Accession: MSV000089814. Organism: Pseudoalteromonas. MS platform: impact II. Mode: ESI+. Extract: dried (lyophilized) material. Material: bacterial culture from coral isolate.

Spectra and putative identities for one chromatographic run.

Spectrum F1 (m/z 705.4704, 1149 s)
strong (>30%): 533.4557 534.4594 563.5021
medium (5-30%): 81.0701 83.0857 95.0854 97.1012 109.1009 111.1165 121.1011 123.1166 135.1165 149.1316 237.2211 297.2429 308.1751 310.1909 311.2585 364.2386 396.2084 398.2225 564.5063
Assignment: Ion C37H70O10P+, likely [M+H]+ of C37H69O10P; structure open. Likely class: Glycerophospholipids. Estimated probability 0.92.
Peak formulas, by exact mass: 81.0701 C6H9+; 83.0857 C6H11+; 95.0854 C7H11+; 97.1012 C7H13+; 109.1009 C8H13+; 111.1165 C8H15+; 121.1011 C9H13+; 123.1166 C9H15+; 135.1165 C10H15+; 149.1316 C11H17+; 237.2211 C16H29O+; 297.2429 C18H33O3+; 311.2585 C19H35O3+; 533.4557 C34H61O4+; 563.5021 C36H67O4+

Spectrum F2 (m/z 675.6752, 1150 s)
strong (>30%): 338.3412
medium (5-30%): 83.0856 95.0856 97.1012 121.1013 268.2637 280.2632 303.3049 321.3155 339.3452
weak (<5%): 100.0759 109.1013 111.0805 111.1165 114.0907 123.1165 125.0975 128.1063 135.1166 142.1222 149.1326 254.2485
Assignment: The ion is C44H87N2O2+. Likely class: Fatty Acyls. Estimated probability 0.99.
Peak formulas, by exact mass: 83.0856 C6H11+; 95.0856 C7H11+; 97.1012 C7H13+; 109.1013 C8H13+; 111.1165 C8H15+; 114.0907 C6H12NO+; 121.1013 C9H13+; 128.1063 C7H14NO+; 135.1166 C10H15+; 149.1326 C11H17+; 254.2485 C16H32NO+; 268.2637 C17H34NO+; 280.2632 C18H34NO+; 303.3049 C22H39+; 321.3155 C22H41O+; 338.3412 C22H44NO+

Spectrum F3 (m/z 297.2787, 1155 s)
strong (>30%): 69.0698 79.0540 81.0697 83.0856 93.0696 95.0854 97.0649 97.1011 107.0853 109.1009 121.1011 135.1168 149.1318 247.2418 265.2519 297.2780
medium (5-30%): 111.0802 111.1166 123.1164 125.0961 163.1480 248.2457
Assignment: The ion is C19H37O2+. Likely class: Fatty Acyls. Estimated probability 1.00.
Peak formulas, by exact mass: 69.0698 C5H9+; 79.0540 C6H7+; 81.0697 C6H9+; 83.0856 C6H11+; 93.0696 C7H9+; 95.0854 C7H11+; 97.0649 C6H9O+; 97.1011 C7H13+; 107.0853 C8H11+; 109.1009 C8H13+; 111.0802 C7H11O+; 111.1166 C8H15+; 121.1011 C9H13+; 123.1164 C9H15+; 125.0961 C8H13O+; 135.1168 C10H15+; 149.1318 C11H17+; 163.1480 C12H19+; 247.2418 C18H31+ loss of CH6O2; 265.2519 C18H33O+ loss of CH4O; 297.2780 C19H37O2+ precursor

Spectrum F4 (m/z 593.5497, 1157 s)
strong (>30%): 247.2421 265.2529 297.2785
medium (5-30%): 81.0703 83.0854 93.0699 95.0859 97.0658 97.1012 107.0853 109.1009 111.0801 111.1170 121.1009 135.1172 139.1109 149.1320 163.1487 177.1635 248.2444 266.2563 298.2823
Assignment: The ion is C38H73O4+. Likely class: Fatty Acyls. Estimated probability 0.98.
Peak formulas, by exact mass: 81.0703 C6H9+; 83.0854 C6H11+; 93.0699 C7H9+; 95.0859 C7H11+; 97.0658 C6H9O+; 97.1012 C7H13+; 107.0853 C8H11+; 109.1009 C8H13+; 111.0801 C7H11O+; 111.1170 C8H15+; 121.1009 C9H13+; 135.1172 C10H15+; 139.1109 C9H15O+; 149.1320 C11H17+; 163.1487 C12H19+; 177.1635 C13H21+; 247.2421 C18H31+; 265.2529 C18H33O+; 297.2785 C19H37O2+

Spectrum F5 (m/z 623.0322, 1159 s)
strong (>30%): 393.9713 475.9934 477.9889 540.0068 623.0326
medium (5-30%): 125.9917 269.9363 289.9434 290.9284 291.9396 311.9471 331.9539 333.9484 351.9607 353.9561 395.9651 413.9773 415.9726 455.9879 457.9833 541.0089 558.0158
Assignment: Unassigned.

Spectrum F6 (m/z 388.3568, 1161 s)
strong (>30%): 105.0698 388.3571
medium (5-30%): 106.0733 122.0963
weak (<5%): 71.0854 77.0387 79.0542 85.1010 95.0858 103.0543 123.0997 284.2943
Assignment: Level 2: C26H45NO | [M+H]+ | CCCCCCCCCCCCCCCCCC(=O)NCCc1ccccc1 Chain isomers are possible.
Peak formulas, by exact mass: 71.0854 C5H11+; 79.0542 C6H7+; 85.1010 C6H13+; 95.0858 C7H11+; 103.0543 C8H7+; 105.0698 C8H9+; 122.0963 C8H12N+; 284.2943 C18H38NO+; 388.3571 C26H46NO+ precursor

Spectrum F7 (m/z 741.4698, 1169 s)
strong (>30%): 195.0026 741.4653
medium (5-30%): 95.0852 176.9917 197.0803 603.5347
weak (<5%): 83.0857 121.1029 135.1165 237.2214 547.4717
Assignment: Ion C38H71NaO10P+, likely [M+Na]+ of C38H71O10P; structure open. Likely class: Glycerophospholipids. Estimated probability 0.96.
Peak formulas, by exact mass: 95.0852 C7H11+; 176.9917 C3H7NaO5P+; 195.0026 C3H9NaO6P+; 197.0803 C10H13O4+; 741.4653 C38H71NaO10P+ precursor

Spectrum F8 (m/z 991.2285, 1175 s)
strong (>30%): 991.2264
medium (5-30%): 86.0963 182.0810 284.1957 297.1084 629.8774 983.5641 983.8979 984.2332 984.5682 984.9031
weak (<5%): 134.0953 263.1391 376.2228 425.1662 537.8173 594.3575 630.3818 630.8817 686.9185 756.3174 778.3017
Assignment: No annotation.

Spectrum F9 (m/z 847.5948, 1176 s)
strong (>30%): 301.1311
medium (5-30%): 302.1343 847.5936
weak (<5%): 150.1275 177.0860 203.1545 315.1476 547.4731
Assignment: Unknown.

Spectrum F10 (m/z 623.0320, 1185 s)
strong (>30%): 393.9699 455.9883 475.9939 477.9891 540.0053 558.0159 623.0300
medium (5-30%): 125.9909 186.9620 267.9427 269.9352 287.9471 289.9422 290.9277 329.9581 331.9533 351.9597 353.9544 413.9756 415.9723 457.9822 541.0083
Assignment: No annotation.

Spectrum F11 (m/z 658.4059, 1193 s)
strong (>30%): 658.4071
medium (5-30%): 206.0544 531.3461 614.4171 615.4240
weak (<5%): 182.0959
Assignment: Unassigned.

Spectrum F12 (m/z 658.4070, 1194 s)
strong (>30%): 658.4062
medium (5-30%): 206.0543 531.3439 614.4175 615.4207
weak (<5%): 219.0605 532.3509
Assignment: Not annotated.

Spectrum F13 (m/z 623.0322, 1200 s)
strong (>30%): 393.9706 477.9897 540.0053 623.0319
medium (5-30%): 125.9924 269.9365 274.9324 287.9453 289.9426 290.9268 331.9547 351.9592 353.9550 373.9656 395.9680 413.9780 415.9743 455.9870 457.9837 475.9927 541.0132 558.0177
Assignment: No confident match or formula.

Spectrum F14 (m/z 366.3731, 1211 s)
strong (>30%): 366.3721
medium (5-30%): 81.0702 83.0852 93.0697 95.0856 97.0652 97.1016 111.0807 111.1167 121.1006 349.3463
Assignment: The ion is C24H48NO+. Likely class: Fatty Acyls. Estimated probability 1.00.
Peak formulas, by exact mass: 81.0702 C6H9+; 83.0852 C6H11+; 93.0697 C7H9+; 95.0856 C7H11+; 97.0652 C6H9O+; 97.1016 C7H13+; 111.0807 C7H11O+; 111.1167 C8H15+; 121.1006 C9H13+; 349.3463 C24H45O+ loss of NH3; 366.3721 C24H48NO+ precursor

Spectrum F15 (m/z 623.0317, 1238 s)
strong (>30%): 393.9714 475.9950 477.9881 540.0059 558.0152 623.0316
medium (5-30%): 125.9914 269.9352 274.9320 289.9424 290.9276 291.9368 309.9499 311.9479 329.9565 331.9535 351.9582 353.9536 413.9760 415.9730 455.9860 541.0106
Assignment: No confident match or formula.

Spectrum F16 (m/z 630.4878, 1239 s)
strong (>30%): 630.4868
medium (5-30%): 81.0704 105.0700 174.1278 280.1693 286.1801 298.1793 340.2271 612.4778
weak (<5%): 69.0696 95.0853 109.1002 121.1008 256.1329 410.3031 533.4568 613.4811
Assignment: The ion is best explained as C42H64NO3+.
Peak formulas, by exact mass: 69.0696 C5H9+; 81.0704 C6H9+; 95.0853 C7H11+; 105.0700 C8H9+; 109.1002 C8H13+; 121.1008 C9H13+; 174.1278 C12H16N+; 256.1329 C16H18NO2+; 280.1693 C19H22NO+; 286.1801 C18H24NO2+; 298.1793 C19H24NO2+; 340.2271 C22H30NO2+; 410.3031 C27H40NO2+; 533.4568 C37H59NO+•; 612.4778 C42H62NO2+ loss of H2O; 630.4868 C42H64NO3+ precursor
